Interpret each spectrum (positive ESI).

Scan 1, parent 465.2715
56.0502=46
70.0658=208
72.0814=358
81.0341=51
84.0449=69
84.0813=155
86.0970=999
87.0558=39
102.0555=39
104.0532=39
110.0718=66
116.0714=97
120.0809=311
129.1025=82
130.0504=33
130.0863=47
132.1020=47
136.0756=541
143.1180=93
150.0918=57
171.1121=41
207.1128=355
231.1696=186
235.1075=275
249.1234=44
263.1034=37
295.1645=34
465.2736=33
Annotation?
Ion C23H37N4O6+, likely [M+H]+ of C23H36N4O6; structure open. (p = 0.95). Observed at 2.6 min.
Peaks: 465.2736 C23H37N4O6+ precursor; 249.1234 C13H17N2O3+; 235.1075 C12H15N2O3+; 231.1696 C11H23N2O3+; 207.1128 C11H15N2O2+; 171.1121 C8H15N2O2+; 150.0918 C9H12NO+; 143.1180 C7H15N2O+; 136.0756 C8H10NO+; 132.1020 C6H14NO2+; 130.0863 C6H12NO2+; 129.1025 C6H13N2O+; 120.0809 C8H10N+; 116.0714 C5H10NO2+; 110.0718 C5H8N3+; 86.0970 C5H12N+; 84.0813 C5H10N+; 84.0449 C4H6NO+; 81.0341 C5H5O+; 72.0814 C4H10N+; 70.0658 C4H8N+; 56.0502 C3H6N+

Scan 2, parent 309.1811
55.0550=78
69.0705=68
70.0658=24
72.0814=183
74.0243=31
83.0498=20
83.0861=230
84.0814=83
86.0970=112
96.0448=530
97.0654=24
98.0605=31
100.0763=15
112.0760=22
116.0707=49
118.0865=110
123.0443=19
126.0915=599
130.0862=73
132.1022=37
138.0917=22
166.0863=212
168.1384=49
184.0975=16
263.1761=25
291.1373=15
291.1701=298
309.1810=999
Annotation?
Composition C16H25N2O4+; not identified further. (p = 0.97). Observed at 2.9 min.
Peaks: 309.1810 C16H25N2O4+ precursor; 291.1701 C16H23N2O3+ (H2O lost); 263.1761 C15H23N2O2+ (CH2O2 lost); 168.1384 C10H18NO+ (C6H7NO3 lost); 166.0863 C9H12NO2+ (C7H13NO2 lost); 132.1022 C6H14NO2+ (C10H11NO2 lost); 130.0862 C6H12NO2+ (C10H13NO2 lost); 126.0915 C7H12NO+ (C9H13NO3 lost); 118.0865 C5H12NO2+ (C11H13NO2 lost); 116.0707 C5H10NO2+ (C11H15NO2 lost); 98.0605 C5H8NO+; 96.0448 C5H6NO+; 86.0970 C5H12N+; 84.0814 C5H10N+; 83.0861 C6H11+; 74.0243 C2H4NO2+; 72.0814 C4H10N+; 70.0658 C4H8N+; 69.0705 C5H9+; 55.0550 C4H7+

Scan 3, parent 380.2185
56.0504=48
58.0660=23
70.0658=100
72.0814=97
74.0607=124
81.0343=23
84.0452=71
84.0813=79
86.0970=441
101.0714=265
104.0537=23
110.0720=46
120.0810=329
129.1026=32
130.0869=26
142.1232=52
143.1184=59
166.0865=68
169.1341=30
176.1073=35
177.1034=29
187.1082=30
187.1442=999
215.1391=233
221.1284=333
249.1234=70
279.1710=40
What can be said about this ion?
Ion C19H30N3O5+, likely [M+H]+ of C19H29N3O5; structure open. (p = 0.96). Observed at 2.7 min.
Possible structures for C19H29N3O5 [M+H]+ (probability): Thr-Ile-Phe, CCC(C)C(NC(=O)C(N)C(C)O)C(=O)NC(Cc1ccccc1)C(=O)O 0.44; Thr-Leu-Phe, CC(C)CC(NC(=O)C(N)C(C)O)C(=O)NC(Cc1ccccc1)C(=O)O 0.07; other 0.49
Peaks: 279.1710 C15H23N2O3+ (C4H7NO2 lost); 249.1234 C13H17N2O3+ (C6H13NO2 lost); 221.1284 C12H17N2O2+ (C7H13NO3 lost); 215.1391 C10H19N2O3+ (C9H11NO2 lost); 187.1442 C9H19N2O2+ (C10H11NO3 lost); 166.0865 C9H12NO2+; 143.1184 C7H15N2O+; 142.1232 C8H16NO+; 120.0810 C8H10N+; 110.0720 C5H8N3+; 101.0714 C4H9N2O+; 86.0970 C5H12N+; 84.0813 C5H10N+; 84.0452 C4H6NO+; 74.0607 C3H8NO+; 72.0814 C4H10N+; 70.0658 C4H8N+; 56.0504 C3H6N+

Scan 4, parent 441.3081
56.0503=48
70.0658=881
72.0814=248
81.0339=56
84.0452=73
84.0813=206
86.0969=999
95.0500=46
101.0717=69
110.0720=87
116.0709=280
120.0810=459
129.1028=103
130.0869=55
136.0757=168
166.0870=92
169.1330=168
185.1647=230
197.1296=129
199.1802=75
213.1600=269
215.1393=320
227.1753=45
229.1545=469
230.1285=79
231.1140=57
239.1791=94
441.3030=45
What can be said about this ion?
Ion C22H41N4O5+, likely [M+H]+ of C22H40N4O5; structure open. Class: Polypeptides. (p = 0.96). Observed at 2.8 min.
Peaks: 441.3030 C22H41N4O5+ precursor; 239.1791 C18H23+; 231.1140 C13H15N2O2+; 230.1285 C13H16N3O+; 229.1545 C11H21N2O3+; 227.1753 C12H23N2O2+; 215.1393 C10H19N2O3+; 213.1600 C11H21N2O2+; 199.1802 C11H23N2O+; 197.1296 C10H17N2O2+; 185.1647 C10H21N2O+; 169.1330 C9H17N2O+; 166.0870 C9H12NO2+; 136.0757 C8H10NO+; 130.0869 C6H12NO2+; 129.1028 C6H13N2O+; 120.0810 C8H10N+; 116.0709 C5H10NO2+; 110.0720 C5H8N3+; 101.0717 C4H9N2O+; 95.0500 C6H7O+; 86.0969 C5H12N+; 84.0813 C5H10N+; 84.0452 C4H6NO+; 81.0339 C5H5O+; 72.0814 C4H10N+; 70.0658 C4H8N+; 56.0503 C3H6N+

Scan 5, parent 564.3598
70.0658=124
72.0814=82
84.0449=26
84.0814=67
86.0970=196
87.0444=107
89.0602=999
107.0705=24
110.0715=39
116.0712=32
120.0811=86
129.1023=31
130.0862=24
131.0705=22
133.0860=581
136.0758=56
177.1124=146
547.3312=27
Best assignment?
Composition C24H54NO13+; not identified further. Class: Organooxygen compounds. (p = 1.00). Observed at 2.7 min.
Peaks: 177.1124 C8H17O4+; 133.0860 C6H13O3+; 89.0602 C4H9O2+; 87.0444 C4H7O2+

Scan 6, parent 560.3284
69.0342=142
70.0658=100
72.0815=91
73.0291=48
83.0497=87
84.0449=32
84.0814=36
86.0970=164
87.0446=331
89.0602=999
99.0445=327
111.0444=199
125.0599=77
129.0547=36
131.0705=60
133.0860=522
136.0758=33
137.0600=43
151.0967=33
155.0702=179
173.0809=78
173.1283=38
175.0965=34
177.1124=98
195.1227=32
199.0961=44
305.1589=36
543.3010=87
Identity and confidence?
Ion C24H50NO13+, likely [M+NH4]+ of C24H46O13; structure open. (p = 0.97). Observed at 2.6 min.
Peaks: 543.3010 C24H47O13+ (NH3 lost); 199.0961 C10H15O4+; 177.1124 C8H17O4+; 173.0809 C8H13O4+; 155.0702 C8H11O3+; 137.0600 C8H9O2+; 133.0860 C6H13O3+; 131.0705 C6H11O3+; 125.0599 C7H9O2+; 111.0444 C6H7O2+; 99.0445 C5H7O2+; 89.0602 C4H9O2+; 87.0446 C4H7O2+; 83.0497 C5H7O+; 73.0291 C3H5O2+; 69.0342 C4H5O+

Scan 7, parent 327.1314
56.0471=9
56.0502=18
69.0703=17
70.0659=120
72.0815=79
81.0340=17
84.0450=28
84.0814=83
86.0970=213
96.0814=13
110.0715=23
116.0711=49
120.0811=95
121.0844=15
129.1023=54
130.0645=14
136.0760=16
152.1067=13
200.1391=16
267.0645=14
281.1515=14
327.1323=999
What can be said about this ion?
Ion C16H20N2NaO4+, likely [M+Na]+ of C16H20N2O4; structure open. Class: Indoles and derivatives. This ion alone may not settle the call. (p = 0.93). Observed at 2.5 min.
Peaks: 327.1323 C16H20N2NaO4+ precursor; 267.0645 C14H12NaO4+ (C2H8N2 lost); 152.1067 C9H14NO+ (C7H6NNaO3 lost); 136.0760 C8H10NO+ (C8H10NNaO3 lost); 130.0645 C9H8N+ (C7H12NNaO4 lost); 129.1023 C6H13N2O+ (C10H7NaO3 lost); 120.0811 C8H10N+; 116.0711 C5H10NO2+; 96.0814 C6H10N+; 86.0970 C5H12N+; 84.0814 C5H10N+; 84.0450 C4H6NO+; 81.0340 C5H5O+; 72.0815 C4H10N+; 70.0659 C4H8N+; 69.0703 C5H9+; 56.0502 C3H6N+

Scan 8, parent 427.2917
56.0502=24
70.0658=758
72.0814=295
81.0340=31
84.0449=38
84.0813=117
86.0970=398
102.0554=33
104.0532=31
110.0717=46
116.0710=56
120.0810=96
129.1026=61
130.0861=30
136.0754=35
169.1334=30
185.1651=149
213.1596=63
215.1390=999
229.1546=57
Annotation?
Ion C21H39N4O5+, likely [M+H]+ of C21H38N4O5; structure open. Class: Polypeptides. (p = 0.96). Observed at 2.6 min.
Possible structures for C21H38N4O5 [M+H]+ (probability): CC(C)CC(NC(=O)C(N)C(C)C)C(=O)N1CCCC1C(=O)NC(C(=O)O)C(C)C 0.15; CCC(C)C(NC(=O)C(N)C(C)C)C(=O)N1CCCC1C(=O)NC(C(=O)O)C(C)C (in silico) 0.07; other 0.78
Peaks: 229.1546 C11H21N2O3+ (C10H18N2O2 lost); 215.1390 C10H19N2O3+; 213.1596 C11H21N2O2+; 185.1651 C10H21N2O+; 129.1026 C6H13N2O+; 120.0810 C8H10N+; 116.0710 C5H10NO2+; 110.0717 C5H8N3+; 86.0970 C5H12N+; 84.0813 C5H10N+; 72.0814 C4H10N+; 70.0658 C4H8N+

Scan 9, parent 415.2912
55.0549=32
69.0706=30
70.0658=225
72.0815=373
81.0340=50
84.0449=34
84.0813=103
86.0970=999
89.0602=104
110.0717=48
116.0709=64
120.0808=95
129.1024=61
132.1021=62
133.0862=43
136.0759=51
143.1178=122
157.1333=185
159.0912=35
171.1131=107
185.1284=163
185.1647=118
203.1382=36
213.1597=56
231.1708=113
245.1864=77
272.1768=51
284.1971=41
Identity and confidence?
Ion C20H39N4O5+, likely [M+H]+ of C20H38N4O5; structure open. Class: Polypeptides. (p = 0.93). Observed at 2.8 min.
Possible structures for C20H38N4O5 [M+H]+ (probability): CCC(C)C(NC(=O)C(NC(=O)C(NC(=O)C(C)N)C(C)CC)C(C)C)C(=O)O (in silico) 0.07; CCC(C)C(NC(=O)C(C)N)C(=O)NC(C(=O)NC(CC(C)C)C(=O)O)C(C)C (in silico) 0.03; other 0.90
Peaks: 284.1971 C14H26N3O3+ (C6H13NO2 lost); 245.1864 C12H25N2O3+ (C8H14N2O2 lost); 231.1708 C11H23N2O3+ (C9H16N2O2 lost); 213.1597 C11H21N2O2+; 185.1647 C10H21N2O+; 185.1284 C9H17N2O2+; 171.1131 C8H15N2O2+; 157.1333 C8H17N2O+; 143.1178 C7H15N2O+; 136.0759 C8H10NO+; 132.1021 C6H14NO2+; 129.1024 C6H13N2O+; 120.0808 C8H10N+; 116.0709 C5H10NO2+; 110.0717 C5H8N3+; 86.0970 C5H12N+; 84.0813 C5H10N+; 81.0340 C5H5O+; 72.0815 C4H10N+; 70.0658 C4H8N+

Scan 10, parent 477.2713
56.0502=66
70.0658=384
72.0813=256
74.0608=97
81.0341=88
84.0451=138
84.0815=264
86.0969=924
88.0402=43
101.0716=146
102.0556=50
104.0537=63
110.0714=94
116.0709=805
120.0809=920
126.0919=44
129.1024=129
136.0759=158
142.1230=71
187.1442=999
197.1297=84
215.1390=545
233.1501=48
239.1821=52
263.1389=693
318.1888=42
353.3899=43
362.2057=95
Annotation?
Ion C24H37N4O6+, likely [M+H]+ of C24H36N4O6; structure open. Class: Polypeptides. (p = 0.98). Observed at 2.8 min.
Possible structures for C24H36N4O6 [M+H]+ (probability): CCC(C)C(NC(=O)C(N)C(C)O)C(=O)NC(Cc1ccccc1)C(=O)N1CCCC1C(=O)O (in silico) 0.19; CC(C)CC(NC(=O)C(N)C(C)O)C(=O)NC(Cc1ccccc1)C(=O)N1CCCC1C(=O)O (in silico) 0.03; other 0.78
Peaks: 362.2057 C19H28N3O4+ (C5H9NO2 lost); 263.1389 C14H19N2O3+; 233.1501 C10H21N2O4+; 215.1390 C10H19N2O3+; 197.1297 C10H17N2O2+; 187.1442 C9H19N2O2+; 142.1230 C8H16NO+; 136.0759 C8H10NO+; 129.1024 C6H13N2O+; 126.0919 C7H12NO+; 120.0809 C8H10N+; 116.0709 C5H10NO2+; 110.0714 C5H8N3+; 102.0556 C4H8NO2+; 101.0716 C4H9N2O+; 88.0402 C3H6NO2+; 86.0969 C5H12N+; 84.0815 C5H10N+; 84.0451 C4H6NO+; 81.0341 C5H5O+; 74.0608 C3H8NO+; 72.0813 C4H10N+; 70.0658 C4H8N+; 56.0502 C3H6N+

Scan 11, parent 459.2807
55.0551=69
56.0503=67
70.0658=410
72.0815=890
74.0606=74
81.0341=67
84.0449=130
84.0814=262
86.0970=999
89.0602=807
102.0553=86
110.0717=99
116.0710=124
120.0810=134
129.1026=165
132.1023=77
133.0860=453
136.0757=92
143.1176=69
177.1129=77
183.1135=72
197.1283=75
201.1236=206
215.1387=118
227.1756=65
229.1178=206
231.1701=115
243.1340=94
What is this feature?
Ion C21H39N4O7+, likely [M+H]+ of C21H38N4O7; structure open. (p = 0.91). Observed at 2.6 min.
Peaks: 243.1340 C11H19N2O4+; 231.1701 C11H23N2O3+; 229.1178 C10H17N2O4+; 227.1756 C12H23N2O2+; 215.1387 C10H19N2O3+; 201.1236 C9H17N2O3+; 197.1283 C10H17N2O2+; 183.1135 C9H15N2O2+; 143.1176 C7H15N2O+; 136.0757 C8H10NO+; 133.0860 C6H13O3+; 132.1023 C6H14NO2+; 129.1026 C6H13N2O+; 120.0810 C8H10N+; 116.0710 C5H10NO2+; 110.0717 C5H8N3+; 102.0553 C4H8NO2+; 89.0602 C4H9O2+; 86.0970 C5H12N+; 84.0814 C5H10N+; 84.0449 C4H6NO+; 81.0341 C5H5O+; 74.0606 C3H8NO+; 72.0815 C4H10N+; 70.0658 C4H8N+; 56.0503 C3H6N+; 55.0551 C4H7+

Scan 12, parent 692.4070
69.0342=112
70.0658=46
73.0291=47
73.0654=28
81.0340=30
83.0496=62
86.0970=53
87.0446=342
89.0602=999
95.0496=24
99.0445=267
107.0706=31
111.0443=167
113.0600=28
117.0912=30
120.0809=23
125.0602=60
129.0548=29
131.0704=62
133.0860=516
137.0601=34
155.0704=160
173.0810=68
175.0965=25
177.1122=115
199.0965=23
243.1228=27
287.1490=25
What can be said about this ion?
Ion C30H62NO16+, likely [M+NH4]+ of C30H58O16; structure open. (p = 0.97). Observed at 2.8 min.
Peaks: 177.1122 C8H17O4+; 173.0810 C8H13O4+; 155.0704 C8H11O3+; 133.0860 C6H13O3+; 131.0704 C6H11O3+; 125.0602 C7H9O2+; 111.0443 C6H7O2+; 99.0445 C5H7O2+; 89.0602 C4H9O2+; 87.0446 C4H7O2+; 83.0496 C5H7O+; 73.0291 C3H5O2+; 69.0342 C4H5O+

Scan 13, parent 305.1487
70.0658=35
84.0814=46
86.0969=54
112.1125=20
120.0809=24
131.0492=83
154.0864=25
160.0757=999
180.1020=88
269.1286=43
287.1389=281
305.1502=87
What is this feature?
Ion C16H21N2O4+, likely [M+H]+ of C16H20N2O4; structure open. Class: Indoles and derivatives. (p = 0.96). Observed at 2.5 min.
Possible structures for C16H20N2O4 [M+H]+ (probability): O=C(O)CCCCC(=O)NCCc1c[nH]c2ccc(O)cc12 (in silico) 0.20; other 0.80
Peaks: 305.1502 C16H21N2O4+ precursor; 287.1389 C16H19N2O3+ (H2O lost); 269.1286 C16H17N2O2+ (2 H2O lost); 180.1020 C10H14NO2+ (C6H7NO2 lost); 160.0757 C10H10NO+ (C6H11NO3 lost); 131.0492 C9H7O+ (C7H14N2O3 lost); 86.0969 C5H12N+; 84.0814 C5H10N+

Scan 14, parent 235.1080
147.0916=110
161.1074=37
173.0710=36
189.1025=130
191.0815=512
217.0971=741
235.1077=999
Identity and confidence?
Composition C12H15N2O3+; not identified further. (p = 1.00). Observed at 2.7 min.
Peaks: 235.1077 C12H15N2O3+ precursor; 217.0971 C12H13N2O2+ (H2O lost); 191.0815 C10H11N2O2+ (C2H4O lost); 189.1025 C11H13N2O+ (CH2O2 lost); 173.0710 C10H9N2O+ (C2H6O2 lost); 161.1074 C10H13N2+ (C2H2O3 lost); 147.0916 C9H11N2+ (C3H4O3 lost)

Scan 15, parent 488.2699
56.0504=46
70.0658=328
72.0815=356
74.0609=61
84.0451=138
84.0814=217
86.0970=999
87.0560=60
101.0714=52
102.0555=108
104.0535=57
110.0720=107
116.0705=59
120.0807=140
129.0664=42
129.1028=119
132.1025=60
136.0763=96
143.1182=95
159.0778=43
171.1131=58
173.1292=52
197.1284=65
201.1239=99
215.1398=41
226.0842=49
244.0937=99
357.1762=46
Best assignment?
Ion C21H38N5O8+, likely [M+H]+ of C21H37N5O8; structure open. (p = 0.92). Observed at 2.6 min.
Peaks: 357.1762 C15H25N4O6+ (C6H13NO2 lost); 244.0937 C9H14N3O5+; 215.1398 C10H19N2O3+; 201.1239 C9H17N2O3+; 197.1284 C10H17N2O2+; 173.1292 C8H17N2O2+; 171.1131 C8H15N2O2+; 143.1182 C7H15N2O+; 136.0763 C8H10NO+; 132.1025 C6H14NO2+; 129.1028 C6H13N2O+; 129.0664 C5H9N2O2+; 120.0807 C8H10N+; 116.0705 C5H10NO2+; 110.0720 C5H8N3+; 102.0555 C4H8NO2+; 101.0714 C4H9N2O+; 87.0560 C3H7N2O+; 86.0970 C5H12N+; 84.0814 C5H10N+; 84.0451 C4H6NO+; 74.0609 C3H8NO+; 72.0815 C4H10N+; 70.0658 C4H8N+; 56.0504 C3H6N+

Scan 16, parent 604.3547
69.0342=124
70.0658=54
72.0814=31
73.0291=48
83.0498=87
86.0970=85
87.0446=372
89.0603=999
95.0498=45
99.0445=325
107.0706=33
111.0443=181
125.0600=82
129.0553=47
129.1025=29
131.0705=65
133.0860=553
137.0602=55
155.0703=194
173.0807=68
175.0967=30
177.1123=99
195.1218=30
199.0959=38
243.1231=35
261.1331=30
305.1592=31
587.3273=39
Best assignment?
Ion C26H54NO14+, likely [M+NH4]+ of C26H50O14; structure open. (p = 0.96). Observed at 2.7 min.
Peaks: 177.1123 C8H17O4+; 173.0807 C8H13O4+; 155.0703 C8H11O3+; 137.0602 C8H9O2+; 133.0860 C6H13O3+; 131.0705 C6H11O3+; 129.0553 C6H9O3+; 125.0600 C7H9O2+; 111.0443 C6H7O2+; 99.0445 C5H7O2+; 95.0498 C6H7O+; 89.0603 C4H9O2+; 87.0446 C4H7O2+; 83.0498 C5H7O+; 73.0291 C3H5O2+; 69.0342 C4H5O+

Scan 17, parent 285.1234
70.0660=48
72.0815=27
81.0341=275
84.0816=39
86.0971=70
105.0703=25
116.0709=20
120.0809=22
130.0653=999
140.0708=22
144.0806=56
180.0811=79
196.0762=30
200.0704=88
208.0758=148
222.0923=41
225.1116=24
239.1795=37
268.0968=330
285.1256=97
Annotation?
C16H16N2O3, [M+H]+: O=C(O)C(Cc1c[nH]c2ccccc12)NCc1ccco1 or an isomer (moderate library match). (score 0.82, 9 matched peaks). Observed at 2.7 min.
Peaks: 285.1256 C16H17N2O3+ precursor; 268.0968 C16H14NO3+ (NH3 lost); 222.0923 C15H12NO+ (CH5NO2 lost); 208.0758 C14H10NO+ (C2H7NO2 lost); 200.0704 C12H10NO2+ (C4H7NO lost); 196.0762 C13H10NO+ (C3H7NO2 lost); 180.0811 C13H10N+ (C3H7NO3 lost); 144.0806 C10H10N+ (C6H7NO3 lost); 130.0653 C9H8N+ (C7H9NO3 lost); 81.0341 C5H5O+

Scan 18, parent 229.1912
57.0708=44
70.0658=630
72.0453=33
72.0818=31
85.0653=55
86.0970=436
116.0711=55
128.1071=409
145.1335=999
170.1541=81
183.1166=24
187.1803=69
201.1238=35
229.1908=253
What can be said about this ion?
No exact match. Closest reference: a known compound, CCC(=O)NCCCCCNC(C)=O ([M+H]+ 201.1598), shifted by +28.0313 (+C2H4). So [M+H]+ of C12H24N2O2. Treat the relationship as a lead only. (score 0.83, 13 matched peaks). Observed at 2.7 min.
Peaks: 229.1908 C12H25N2O2+ precursor; 187.1803 C10H23N2O+ (C2H2O lost); 170.1541 C10H20NO+ (C2H5NO lost); 145.1335 C7H17N2O+ (C5H8O lost); 128.1071 C7H14NO+ (C5H11NO lost); 116.0711 C5H10NO2+ (C7H15N lost); 86.0970 C5H12N+ (C7H13NO2 lost); 85.0653 C5H9O+ (C7H16N2O lost); 72.0818 C4H10N+ (C8H15NO2 lost); 72.0453 C3H6NO+ (C9H19NO lost); 70.0658 C4H8N+ (C8H17NO2 lost)

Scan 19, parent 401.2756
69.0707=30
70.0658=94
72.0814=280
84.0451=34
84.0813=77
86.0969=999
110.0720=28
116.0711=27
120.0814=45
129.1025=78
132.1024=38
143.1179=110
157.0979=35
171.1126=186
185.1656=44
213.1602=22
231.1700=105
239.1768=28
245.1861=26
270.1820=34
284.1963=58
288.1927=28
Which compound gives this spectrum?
Ion C19H37N4O5+, likely [M+H]+ of C19H36N4O5; structure open. (p = 0.98). Observed at 2.7 min.
Peaks: 284.1963 C14H26N3O3+ (C5H11NO2 lost); 231.1700 C11H23N2O3+ (C8H14N2O2 lost); 185.1656 C10H21N2O+; 171.1126 C8H15N2O2+; 143.1179 C7H15N2O+; 129.1025 C6H13N2O+; 120.0814 C8H10N+; 86.0969 C5H12N+; 84.0813 C5H10N+; 72.0814 C4H10N+; 70.0658 C4H8N+

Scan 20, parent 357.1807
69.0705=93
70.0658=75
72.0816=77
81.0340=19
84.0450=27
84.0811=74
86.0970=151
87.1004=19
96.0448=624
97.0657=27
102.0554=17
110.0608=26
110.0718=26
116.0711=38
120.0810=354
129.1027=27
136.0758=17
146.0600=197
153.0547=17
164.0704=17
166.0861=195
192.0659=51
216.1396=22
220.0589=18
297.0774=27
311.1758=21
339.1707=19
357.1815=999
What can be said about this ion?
Ion C20H25N2O4+, likely [M+H]+ of C20H24N2O4; structure open. Class: Carboxylic acids and derivatives. (p = 0.84). Observed at 2.8 min.
Peaks: 357.1815 C20H25N2O4+ precursor; 192.0659 C10H10NO3+ (C10H15NO lost); 166.0861 C9H12NO2+ (C11H13NO2 lost); 146.0600 C9H8NO+; 129.1027 C6H13N2O+; 120.0810 C8H10N+; 116.0711 C5H10NO2+; 110.0608 C6H8NO+; 97.0657 C6H9O+; 96.0448 C5H6NO+; 86.0970 C5H12N+; 84.0811 C5H10N+; 84.0450 C4H6NO+; 72.0816 C4H10N+; 70.0658 C4H8N+; 69.0705 C5H9+

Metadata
Sample origin: Homo sapiens
Acquired on: Q Exactive
Study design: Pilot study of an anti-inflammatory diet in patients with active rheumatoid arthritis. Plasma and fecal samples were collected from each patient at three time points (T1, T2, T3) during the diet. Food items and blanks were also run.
Clinical group: rheumatoid arthritis
Material: feces
Method: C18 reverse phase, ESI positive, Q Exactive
Time: visit T2
Extract: methanol-water (1:1)
Treatment: anti-inflammatory diet
Dataset: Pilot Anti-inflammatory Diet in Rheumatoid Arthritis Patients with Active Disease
